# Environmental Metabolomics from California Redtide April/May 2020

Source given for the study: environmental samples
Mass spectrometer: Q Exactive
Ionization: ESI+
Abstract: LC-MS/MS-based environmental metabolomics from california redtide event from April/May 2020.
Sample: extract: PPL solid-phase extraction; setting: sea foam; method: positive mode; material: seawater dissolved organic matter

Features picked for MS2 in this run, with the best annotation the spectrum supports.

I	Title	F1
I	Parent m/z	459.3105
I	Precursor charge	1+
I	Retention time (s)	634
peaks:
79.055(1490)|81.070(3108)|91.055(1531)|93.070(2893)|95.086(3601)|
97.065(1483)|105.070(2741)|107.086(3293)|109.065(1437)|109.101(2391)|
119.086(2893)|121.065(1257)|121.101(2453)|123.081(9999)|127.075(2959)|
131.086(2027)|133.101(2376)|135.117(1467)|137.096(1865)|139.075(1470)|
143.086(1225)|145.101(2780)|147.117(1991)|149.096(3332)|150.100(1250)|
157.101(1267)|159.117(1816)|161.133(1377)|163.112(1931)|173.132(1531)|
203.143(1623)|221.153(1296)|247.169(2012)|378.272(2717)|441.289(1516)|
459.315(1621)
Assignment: Peaks explained: 149.096 C10H13O+, 127.075 C7H11O2+, 107.086 C8H11+, 95.086 C7H11+, 93.070 C7H9+, 81.070 C6H9+. Composition C28H43O5+; not identified further. (p = 1.00)

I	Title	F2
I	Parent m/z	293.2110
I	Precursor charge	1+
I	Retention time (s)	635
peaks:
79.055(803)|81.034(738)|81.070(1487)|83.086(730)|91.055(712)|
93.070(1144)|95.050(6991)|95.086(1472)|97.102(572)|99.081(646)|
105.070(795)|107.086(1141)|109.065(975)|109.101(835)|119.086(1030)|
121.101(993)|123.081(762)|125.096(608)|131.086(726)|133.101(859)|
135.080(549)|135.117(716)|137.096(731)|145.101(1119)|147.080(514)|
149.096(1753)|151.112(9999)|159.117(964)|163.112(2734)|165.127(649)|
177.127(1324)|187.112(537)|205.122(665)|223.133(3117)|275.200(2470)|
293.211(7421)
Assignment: Main product ions: 223.133 C13H19O3+, 151.112 C10H15O+, 95.050 C6H7O+. Composition C18H29O3+; not identified further. (p = 1.00)

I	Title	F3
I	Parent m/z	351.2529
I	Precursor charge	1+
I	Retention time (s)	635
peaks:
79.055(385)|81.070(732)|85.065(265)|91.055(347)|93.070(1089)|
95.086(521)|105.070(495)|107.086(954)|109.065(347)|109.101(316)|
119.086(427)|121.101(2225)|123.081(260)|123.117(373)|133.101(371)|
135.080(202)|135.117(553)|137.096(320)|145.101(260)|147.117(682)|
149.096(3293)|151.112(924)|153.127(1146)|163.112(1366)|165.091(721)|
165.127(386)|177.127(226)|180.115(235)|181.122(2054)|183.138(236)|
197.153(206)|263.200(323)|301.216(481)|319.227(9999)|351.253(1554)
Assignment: Fragments: 319.227 C20H31O3+, 181.122 C11H17O2+, 163.112 C11H15O+, 149.096 C10H13O+. Ion C21H35O4+, likely [M+H]+ of C21H34O4; structure open. (p = 0.75)

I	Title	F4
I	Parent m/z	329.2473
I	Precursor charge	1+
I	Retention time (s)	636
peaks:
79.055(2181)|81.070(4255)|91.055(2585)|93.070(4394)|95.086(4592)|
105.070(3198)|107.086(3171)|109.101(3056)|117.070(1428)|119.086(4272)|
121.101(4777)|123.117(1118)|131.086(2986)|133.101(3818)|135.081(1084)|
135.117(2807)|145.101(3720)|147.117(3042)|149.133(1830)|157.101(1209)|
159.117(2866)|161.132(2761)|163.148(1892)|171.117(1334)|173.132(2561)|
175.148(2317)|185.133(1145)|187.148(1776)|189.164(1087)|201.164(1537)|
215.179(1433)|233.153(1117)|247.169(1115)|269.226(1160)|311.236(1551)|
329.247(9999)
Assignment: Composition C22H33O2+; not identified further. (p = 1.00)

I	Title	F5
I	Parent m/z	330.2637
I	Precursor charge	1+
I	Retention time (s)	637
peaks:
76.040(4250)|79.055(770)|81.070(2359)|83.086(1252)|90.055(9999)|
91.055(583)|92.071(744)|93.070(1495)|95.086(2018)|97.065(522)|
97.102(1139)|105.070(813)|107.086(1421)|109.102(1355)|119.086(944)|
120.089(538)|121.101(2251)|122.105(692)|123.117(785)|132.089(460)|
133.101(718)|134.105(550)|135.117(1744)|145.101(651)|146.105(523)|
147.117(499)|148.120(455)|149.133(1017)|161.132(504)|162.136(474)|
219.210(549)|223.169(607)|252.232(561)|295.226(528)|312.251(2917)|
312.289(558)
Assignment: Main product ions: 95.086 C7H11+, 90.055 C3H8NO2+, 81.070 C6H9+, 76.040 C2H6NO2+. Ion C18H36NO4+, likely [M+H]+ of C18H35NO4; structure open. (p = 0.93)

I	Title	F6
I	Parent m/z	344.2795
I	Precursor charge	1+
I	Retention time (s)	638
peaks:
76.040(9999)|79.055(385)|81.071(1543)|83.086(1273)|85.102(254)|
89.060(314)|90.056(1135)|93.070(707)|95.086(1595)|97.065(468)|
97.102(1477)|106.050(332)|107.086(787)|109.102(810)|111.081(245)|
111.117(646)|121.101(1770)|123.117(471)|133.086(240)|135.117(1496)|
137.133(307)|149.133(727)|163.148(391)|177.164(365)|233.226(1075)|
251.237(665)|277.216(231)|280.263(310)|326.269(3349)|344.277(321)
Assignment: Main product ions: 326.269 C19H36NO3+, 95.086 C7H11+, 76.040 C2H6NO2+. Composition C19H38NO4+; not identified further. (p = 1.00)

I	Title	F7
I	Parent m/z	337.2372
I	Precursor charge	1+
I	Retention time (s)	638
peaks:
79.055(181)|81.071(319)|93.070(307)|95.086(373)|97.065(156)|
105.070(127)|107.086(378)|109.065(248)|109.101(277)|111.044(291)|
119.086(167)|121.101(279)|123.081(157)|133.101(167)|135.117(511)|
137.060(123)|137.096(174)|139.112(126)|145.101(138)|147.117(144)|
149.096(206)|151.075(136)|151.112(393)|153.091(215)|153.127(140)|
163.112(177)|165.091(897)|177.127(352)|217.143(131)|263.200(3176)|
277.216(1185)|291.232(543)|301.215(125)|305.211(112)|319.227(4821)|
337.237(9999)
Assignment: Fragment formulas: 319.227 C20H31O3+, 263.200 C17H27O2+. Composition C20H33O4+; not identified further. (p = 1.00)

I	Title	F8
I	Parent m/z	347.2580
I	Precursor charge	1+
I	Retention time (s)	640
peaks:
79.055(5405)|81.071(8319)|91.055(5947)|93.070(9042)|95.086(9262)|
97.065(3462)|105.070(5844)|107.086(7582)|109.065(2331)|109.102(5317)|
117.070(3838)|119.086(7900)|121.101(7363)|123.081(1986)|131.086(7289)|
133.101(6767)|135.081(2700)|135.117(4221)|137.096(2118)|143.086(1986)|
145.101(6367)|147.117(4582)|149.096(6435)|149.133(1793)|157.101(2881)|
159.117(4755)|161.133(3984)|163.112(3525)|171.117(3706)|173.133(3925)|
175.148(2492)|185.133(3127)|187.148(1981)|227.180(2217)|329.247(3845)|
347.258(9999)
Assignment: Fragments: 95.086 C7H11+, 93.070 C7H9+. Composition C22H35O3+; not identified further. (p = 1.00)

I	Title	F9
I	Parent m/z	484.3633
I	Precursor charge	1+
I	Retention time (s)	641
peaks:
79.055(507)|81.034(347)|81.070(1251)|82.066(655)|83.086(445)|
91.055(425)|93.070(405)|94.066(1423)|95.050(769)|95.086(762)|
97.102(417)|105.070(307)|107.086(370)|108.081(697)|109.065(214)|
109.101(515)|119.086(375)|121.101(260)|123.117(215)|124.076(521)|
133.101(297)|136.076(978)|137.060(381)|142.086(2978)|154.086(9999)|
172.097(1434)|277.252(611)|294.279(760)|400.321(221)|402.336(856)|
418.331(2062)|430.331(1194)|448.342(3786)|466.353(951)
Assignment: Main product ions: 448.342 C27H46NO4+, 418.331 C26H44NO3+, 172.097 C8H14NO3+, 154.086 C8H12NO2+, 142.086 C7H12NO2+, 94.066 C6H8N+. Ion C27H50NO6+, likely [M+H]+ of C27H49NO6; structure open. (p = 0.83)

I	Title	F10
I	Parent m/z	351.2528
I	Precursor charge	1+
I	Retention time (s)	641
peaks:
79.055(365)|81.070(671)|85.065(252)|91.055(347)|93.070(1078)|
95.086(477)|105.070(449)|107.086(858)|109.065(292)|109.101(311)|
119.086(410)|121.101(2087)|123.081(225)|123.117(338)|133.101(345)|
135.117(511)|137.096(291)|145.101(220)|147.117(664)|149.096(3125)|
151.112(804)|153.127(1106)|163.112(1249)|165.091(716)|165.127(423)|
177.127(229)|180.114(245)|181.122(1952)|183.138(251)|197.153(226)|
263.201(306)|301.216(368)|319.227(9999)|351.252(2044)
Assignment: Ion C21H35O4+, likely [M+H]+ of C21H34O4; structure open. (p = 0.75)

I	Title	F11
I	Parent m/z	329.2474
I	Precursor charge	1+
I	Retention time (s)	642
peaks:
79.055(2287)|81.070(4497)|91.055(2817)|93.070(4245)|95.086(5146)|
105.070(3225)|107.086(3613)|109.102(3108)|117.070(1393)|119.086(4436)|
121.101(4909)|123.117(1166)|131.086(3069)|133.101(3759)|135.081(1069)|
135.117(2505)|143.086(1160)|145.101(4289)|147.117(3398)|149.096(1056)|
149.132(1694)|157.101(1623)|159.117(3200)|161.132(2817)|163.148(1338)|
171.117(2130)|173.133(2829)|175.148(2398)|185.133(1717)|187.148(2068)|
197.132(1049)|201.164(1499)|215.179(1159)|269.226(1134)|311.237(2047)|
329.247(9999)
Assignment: Assigned ions: 119.086 C9H11+, 95.086 C7H11+, 93.070 C7H9+, 81.070 C6H9+. Composition C22H33O2+; not identified further. (p = 1.00)

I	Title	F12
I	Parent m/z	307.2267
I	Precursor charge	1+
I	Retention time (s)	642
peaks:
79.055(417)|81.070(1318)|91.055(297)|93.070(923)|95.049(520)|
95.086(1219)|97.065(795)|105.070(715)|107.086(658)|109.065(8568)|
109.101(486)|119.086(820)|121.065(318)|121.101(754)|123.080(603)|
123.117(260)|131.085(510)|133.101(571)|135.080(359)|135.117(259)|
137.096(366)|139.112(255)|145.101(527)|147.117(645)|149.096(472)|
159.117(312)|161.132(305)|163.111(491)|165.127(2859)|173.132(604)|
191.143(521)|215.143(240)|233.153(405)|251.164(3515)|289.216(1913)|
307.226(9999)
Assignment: Peaks explained: 251.164 C15H23O3+, 165.127 C11H17O+, 109.065 C7H9O+. Composition C19H31O3+; not identified further. (p = 1.00)

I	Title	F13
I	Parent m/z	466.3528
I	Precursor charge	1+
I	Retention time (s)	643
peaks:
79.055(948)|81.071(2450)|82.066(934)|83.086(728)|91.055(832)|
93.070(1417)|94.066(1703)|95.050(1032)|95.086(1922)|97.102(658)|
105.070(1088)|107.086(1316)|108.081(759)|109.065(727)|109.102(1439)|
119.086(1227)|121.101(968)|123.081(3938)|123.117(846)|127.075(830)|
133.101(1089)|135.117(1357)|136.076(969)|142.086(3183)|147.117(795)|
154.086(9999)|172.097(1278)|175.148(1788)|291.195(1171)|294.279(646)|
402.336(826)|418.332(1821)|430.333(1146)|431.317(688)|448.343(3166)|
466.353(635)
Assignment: Assigned ions: 448.343 C27H46NO4+, 154.086 C8H12NO2+, 142.086 C7H12NO2+. Best ion formula, uncertain: C27H48NO5+. (p = 0.77)

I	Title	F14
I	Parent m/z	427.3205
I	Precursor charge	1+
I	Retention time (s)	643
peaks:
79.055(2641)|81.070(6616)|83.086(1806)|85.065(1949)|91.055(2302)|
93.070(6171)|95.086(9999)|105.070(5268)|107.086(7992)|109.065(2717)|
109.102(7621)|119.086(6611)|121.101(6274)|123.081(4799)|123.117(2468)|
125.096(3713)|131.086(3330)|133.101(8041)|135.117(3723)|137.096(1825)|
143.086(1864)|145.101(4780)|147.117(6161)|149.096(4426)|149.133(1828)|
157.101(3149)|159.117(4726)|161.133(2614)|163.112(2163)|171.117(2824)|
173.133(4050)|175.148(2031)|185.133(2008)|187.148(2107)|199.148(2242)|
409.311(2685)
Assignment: Fragments: 107.086 C8H11+, 95.086 C7H11+. Composition C28H43O3+; not identified further. (p = 1.00)

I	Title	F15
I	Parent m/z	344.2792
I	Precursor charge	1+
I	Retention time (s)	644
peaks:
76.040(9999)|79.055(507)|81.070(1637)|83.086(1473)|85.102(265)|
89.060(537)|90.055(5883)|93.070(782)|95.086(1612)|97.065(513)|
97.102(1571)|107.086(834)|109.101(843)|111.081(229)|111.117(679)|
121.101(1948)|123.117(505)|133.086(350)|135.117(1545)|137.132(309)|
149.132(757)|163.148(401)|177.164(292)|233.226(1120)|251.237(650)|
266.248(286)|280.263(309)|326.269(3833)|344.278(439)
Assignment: Assigned ions: 326.269 C19H36NO3+, 90.055 C3H8NO2+, 76.040 C2H6NO2+. Composition C19H38NO4+; not identified further. (p = 1.00)

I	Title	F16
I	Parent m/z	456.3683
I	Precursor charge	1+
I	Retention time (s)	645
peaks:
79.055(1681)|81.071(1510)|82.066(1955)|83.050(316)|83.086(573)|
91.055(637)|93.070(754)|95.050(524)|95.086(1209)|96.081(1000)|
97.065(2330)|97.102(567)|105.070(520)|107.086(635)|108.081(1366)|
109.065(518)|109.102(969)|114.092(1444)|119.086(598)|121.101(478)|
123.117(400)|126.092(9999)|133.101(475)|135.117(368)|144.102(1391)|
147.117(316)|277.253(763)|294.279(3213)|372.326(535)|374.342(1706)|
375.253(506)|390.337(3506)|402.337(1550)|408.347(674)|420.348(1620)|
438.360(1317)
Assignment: Peaks explained: 390.337 C25H44NO2+, 374.342 C25H44NO+, 294.279 C19H36NO+, 126.092 C7H12NO+, 97.065 C6H9O+, 82.066 C5H8N+. Ion C26H50NO5+, likely [M+H]+ of C26H49NO5; structure open. (p = 0.91)

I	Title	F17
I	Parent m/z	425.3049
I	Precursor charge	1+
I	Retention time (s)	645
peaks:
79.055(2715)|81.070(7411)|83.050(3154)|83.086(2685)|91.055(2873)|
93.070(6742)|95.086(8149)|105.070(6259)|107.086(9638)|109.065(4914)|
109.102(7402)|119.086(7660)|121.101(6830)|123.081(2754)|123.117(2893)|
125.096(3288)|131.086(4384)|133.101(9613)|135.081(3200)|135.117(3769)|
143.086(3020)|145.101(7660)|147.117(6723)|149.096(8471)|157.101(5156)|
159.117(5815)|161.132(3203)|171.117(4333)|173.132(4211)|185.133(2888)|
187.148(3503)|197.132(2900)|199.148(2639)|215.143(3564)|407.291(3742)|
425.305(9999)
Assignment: Fragment formulas: 149.096 C10H13O+, 107.086 C8H11+, 95.086 C7H11+. Composition C28H41O3+; not identified further. (p = 0.99)

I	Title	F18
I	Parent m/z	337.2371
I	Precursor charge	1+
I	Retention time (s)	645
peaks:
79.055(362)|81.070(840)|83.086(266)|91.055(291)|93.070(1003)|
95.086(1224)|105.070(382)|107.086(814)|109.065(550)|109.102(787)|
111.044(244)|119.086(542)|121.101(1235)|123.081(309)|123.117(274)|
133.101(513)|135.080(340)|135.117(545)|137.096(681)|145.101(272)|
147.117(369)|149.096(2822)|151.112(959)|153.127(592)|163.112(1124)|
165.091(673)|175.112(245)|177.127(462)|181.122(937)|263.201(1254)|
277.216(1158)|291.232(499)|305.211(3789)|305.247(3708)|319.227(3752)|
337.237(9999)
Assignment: Fragment formulas: 319.227 C20H31O3+, 305.211 C19H29O3+, 149.096 C10H13O+. Composition C20H33O4+; not identified further. (p = 0.99)
